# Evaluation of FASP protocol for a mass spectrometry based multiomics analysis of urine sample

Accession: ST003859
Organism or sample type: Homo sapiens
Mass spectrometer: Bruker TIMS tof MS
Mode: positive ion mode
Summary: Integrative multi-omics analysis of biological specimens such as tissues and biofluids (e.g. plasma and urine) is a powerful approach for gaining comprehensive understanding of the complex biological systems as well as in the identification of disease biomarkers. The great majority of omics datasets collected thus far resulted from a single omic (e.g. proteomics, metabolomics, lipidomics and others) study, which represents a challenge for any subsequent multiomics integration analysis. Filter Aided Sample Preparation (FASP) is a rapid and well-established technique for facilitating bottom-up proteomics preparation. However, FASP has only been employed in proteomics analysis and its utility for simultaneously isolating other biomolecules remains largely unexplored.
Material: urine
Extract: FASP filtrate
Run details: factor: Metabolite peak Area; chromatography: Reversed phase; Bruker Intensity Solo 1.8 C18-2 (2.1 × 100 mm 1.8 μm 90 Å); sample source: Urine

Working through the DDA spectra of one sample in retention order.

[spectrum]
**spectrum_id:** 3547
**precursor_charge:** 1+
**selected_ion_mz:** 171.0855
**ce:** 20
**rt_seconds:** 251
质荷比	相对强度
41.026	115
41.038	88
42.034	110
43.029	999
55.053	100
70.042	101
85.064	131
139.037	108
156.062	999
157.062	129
The ion is C6H11N4O2+. Confidence 0.99.
Assigned peaks: 41.038: C3H5+; 42.034: C2H4N+; 55.053: C4H7+

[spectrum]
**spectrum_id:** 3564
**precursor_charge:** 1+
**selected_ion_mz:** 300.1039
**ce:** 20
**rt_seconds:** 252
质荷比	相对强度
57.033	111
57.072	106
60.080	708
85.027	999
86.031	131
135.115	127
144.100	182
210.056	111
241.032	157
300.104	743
Likely formula C13H17NO7 ([M+H]+, ion C13H18NO7+). Confidence 0.91.
Assigned peaks: 57.033: C3H5O+; 60.080: C3H10N+; 85.027: C4H5O2+; 135.115: C10H15+; 144.100: C7H14NO2+; 210.056: C13H8NO2+; 241.032: C10H9O7+; 300.104: C13H18NO7+ precursor

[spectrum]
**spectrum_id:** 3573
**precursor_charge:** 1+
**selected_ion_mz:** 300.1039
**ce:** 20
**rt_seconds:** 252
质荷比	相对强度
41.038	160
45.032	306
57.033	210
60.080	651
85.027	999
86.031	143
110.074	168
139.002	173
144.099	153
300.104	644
Likely formula C13H17NO7 ([M+H]+, ion C13H18NO7+). Confidence 0.91.
Assigned peaks: 41.038: C3H5+; 45.032: C2H5O+; 57.033: C3H5O+; 60.080: C3H10N+; 85.027: C4H5O2+; 300.104: C13H18NO7+ precursor

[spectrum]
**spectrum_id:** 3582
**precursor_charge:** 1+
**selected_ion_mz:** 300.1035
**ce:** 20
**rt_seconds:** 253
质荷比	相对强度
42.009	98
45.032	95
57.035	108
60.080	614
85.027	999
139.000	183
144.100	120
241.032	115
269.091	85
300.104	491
Likely formula C13H17NO7 ([M+H]+, ion C13H18NO7+). Confidence 0.90.
Chance of each structure for C13H17NO7 [M+H]+: C[N+](C)(C)CC(CC(=O)[O-])OC(=O)c1ccc(C(=O)O)o1 (in silico) 20%; something else 80%
Assigned peaks: 45.032: C2H5O+; 60.080: C3H10N+; 85.027: C4H5O2+; 144.100: C7H14NO2+; 241.032: C10H9O7+; 300.104: C13H18NO7+ precursor

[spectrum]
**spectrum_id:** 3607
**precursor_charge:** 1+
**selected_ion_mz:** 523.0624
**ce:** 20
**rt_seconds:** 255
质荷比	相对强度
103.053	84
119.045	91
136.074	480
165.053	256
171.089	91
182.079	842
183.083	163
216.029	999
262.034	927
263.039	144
The ion is C18H23N2O12S2+. Confidence 0.99.
Assigned peaks: 103.053: C8H7+; 119.045: C3H7N2O3+; 136.074: C8H10NO+; 182.079: C9H12NO3+

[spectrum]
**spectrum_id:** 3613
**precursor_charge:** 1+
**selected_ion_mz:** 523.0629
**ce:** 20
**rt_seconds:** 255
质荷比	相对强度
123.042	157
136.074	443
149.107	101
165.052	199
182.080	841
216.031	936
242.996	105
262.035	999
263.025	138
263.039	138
The ion is C18H23N2O12S2+. Confidence 0.99.
Assigned peaks: 123.042: C7H7O2+; 136.074: C8H10NO+; 149.107: C9H13N2+; 182.080: C9H12NO3+

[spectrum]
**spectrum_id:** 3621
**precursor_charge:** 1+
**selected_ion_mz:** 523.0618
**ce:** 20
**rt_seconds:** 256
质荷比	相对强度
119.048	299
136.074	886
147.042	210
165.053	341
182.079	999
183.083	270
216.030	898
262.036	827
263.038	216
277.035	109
The ion is C18H23N2O12S2+. Confidence 0.99.
Assigned peaks: 119.048: C8H7O+; 136.074: C8H10NO+; 147.042: C9H7O2+; 165.053: C9H9O3+; 182.079: C9H12NO3+

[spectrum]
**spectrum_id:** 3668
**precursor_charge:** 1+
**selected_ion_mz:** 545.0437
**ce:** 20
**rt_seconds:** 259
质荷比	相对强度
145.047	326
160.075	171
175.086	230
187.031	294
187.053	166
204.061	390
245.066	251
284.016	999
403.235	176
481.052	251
The ion is C18H22N2NaO12S2+. This ion alone may not settle the call. Confidence 0.90.
Assigned peaks: 160.075: C10H10NO+; 175.086: C10H11N2O+; 204.061: C9H11NNaO3+

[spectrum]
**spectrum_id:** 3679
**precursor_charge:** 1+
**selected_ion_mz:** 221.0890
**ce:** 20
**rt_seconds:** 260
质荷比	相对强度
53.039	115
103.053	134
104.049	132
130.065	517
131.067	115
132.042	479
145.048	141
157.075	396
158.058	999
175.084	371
Likely formula C11H12N2O3 ([M+H]+, ion C11H13N2O3+). Confidence 0.96.
Chance of each structure for C11H12N2O3 [M+H]+: Oxindolylalanine, NC(CC1C(=O)Nc2ccccc21)C(=O)O 39%; 2-amino-3-(3-hydroxyindol-3-yl)propanoic acid, NC(CC1(O)C=Nc2ccccc21)C(=O)O 5%; 2-(3-amino-2-oxo-3,4-dihydro-1H-quinolin-4-yl)acetic acid, NC1C(=O)Nc2ccccc2C1CC(=O)O 4%; NC1CC2(O)C(O)c3ccccc3N2C1=O (in silico) 3%; something else 49%
Assigned peaks: 53.039: C4H5+; 103.053: C8H7+; 104.049: C7H6N+; 130.065: C9H8N+; 132.042: C8H6NO+; 157.075: C10H9N2+; 158.058: C10H8NO+; 175.084: C10H11N2O+

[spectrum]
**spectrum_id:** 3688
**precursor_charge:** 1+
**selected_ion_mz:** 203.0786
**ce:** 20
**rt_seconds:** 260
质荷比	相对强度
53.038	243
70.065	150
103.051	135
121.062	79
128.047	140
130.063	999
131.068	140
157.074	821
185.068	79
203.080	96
Level 3: related to the [M+H]+ ion of 2-Phenyl-1H-imidazole-4-carboxylic acid, O=C(O)c1cnc(-c2ccccc2)[nH]1, with +CH2 (+14.0157 Da). Ion C11H11N2O2+, neutral C11H10N2O2. The link is tentative.
Assigned peaks: 103.051: C3H7N2O2+; 130.063: C9H8N+; 157.074: C10H9N2+; 203.080: C11H11N2O2+ precursor

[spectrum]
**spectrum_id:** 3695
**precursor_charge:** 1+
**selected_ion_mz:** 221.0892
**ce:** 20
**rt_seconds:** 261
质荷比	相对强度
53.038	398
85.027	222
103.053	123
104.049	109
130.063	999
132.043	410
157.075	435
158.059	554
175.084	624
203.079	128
The ion is C11H13N2O3+. Confidence 0.92.
Assigned peaks: 53.038: C4H5+; 85.027: C4H5O2+; 103.053: C8H7+; 104.049: C7H6N+; 130.063: C9H8N+; 132.043: C8H6NO+; 157.075: C10H9N2+; 158.059: C10H8NO+; 175.084: C10H11N2O+; 203.079: C11H11N2O2+

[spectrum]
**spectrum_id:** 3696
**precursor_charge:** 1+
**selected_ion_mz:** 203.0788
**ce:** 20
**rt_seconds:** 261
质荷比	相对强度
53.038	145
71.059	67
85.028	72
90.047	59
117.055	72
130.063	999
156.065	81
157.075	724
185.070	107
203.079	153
The ion is C11H11N2O2+. Confidence 1.00.
Assigned peaks: 53.038: C4H5+; 71.059: C3H7N2+; 85.028: C4H5O2+; 130.063: C9H8N+; 157.075: C10H9N2+; 185.070: C11H9N2O+; 203.079: C11H11N2O2+ precursor

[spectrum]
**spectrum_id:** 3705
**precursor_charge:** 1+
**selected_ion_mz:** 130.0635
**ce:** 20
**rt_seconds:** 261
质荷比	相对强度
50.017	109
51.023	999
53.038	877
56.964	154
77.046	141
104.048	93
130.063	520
The ion is C9H8N+. Confidence 1.00.
Assigned peaks: 51.023: C4H3+; 53.038: C4H5+; 104.048: C7H6N+; 130.063: C9H8N+ precursor

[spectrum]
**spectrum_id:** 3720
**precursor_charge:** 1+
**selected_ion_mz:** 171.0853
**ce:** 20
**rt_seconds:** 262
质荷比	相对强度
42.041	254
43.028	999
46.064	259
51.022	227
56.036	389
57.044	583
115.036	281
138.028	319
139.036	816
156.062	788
The ion is C6H11N4O2+. Likely class: Diazines. Confidence 1.00.
Assigned peaks: 46.064: C2H8N+; 51.022: C4H3+; 57.044: C2H5N2+

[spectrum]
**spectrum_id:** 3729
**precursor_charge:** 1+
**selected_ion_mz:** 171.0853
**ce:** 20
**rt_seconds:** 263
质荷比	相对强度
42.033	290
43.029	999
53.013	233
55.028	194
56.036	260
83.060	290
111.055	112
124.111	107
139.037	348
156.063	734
The ion is C6H11N4O2+. Confidence 1.00.
Assigned peaks: 42.033: C2H4N+; 53.013: C2HN2+; 55.028: C2H3N2+; 83.060: C4H7N2+; 111.055: C5H7N2O+

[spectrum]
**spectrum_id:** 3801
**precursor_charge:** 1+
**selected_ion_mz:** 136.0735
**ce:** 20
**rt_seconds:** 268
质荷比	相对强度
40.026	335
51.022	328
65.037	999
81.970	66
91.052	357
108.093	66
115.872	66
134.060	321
The ion is C8H10NO+. Confidence 1.00.
Assigned peaks: 51.022: C4H3+; 65.037: C5H5+; 91.052: C7H7+

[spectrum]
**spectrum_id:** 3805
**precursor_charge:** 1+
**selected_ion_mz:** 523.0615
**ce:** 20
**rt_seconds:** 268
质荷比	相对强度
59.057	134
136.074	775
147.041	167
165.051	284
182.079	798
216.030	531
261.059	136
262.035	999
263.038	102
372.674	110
The ion is C18H23N2O12S2+. Likely class: Carboxylic acids and derivatives. Confidence 0.99.
Assigned peaks: 136.074: C8H10NO+; 147.041: C4H7N2O4+; 182.079: C9H12NO3+

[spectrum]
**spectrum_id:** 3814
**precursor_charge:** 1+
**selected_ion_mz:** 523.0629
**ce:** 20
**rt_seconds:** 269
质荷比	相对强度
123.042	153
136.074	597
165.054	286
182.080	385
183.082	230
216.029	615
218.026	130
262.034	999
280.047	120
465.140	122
The ion is C18H23N2O12S2+. Confidence 0.99.
Assigned peaks: 136.074: C8H10NO+; 165.054: C9H9O3+; 182.080: C9H12NO3+; 183.082: C10H15OS+; 218.026: C11H8NO2S+

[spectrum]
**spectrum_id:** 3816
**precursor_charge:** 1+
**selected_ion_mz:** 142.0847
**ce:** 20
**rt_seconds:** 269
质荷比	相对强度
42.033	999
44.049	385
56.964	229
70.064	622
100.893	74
The ion is C7H12NO2+. Possibly formed in the source. Confidence 0.91.
Assigned peaks: 42.033: C2H4N+; 44.049: C2H6N+; 70.064: C4H8N+

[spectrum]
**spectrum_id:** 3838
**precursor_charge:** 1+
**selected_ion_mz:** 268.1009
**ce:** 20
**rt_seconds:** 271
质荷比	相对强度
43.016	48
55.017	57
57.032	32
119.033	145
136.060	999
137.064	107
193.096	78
The ion is C10H14N5O4+. Confidence 1.00.
Assigned peaks: 55.017: C3H3O+
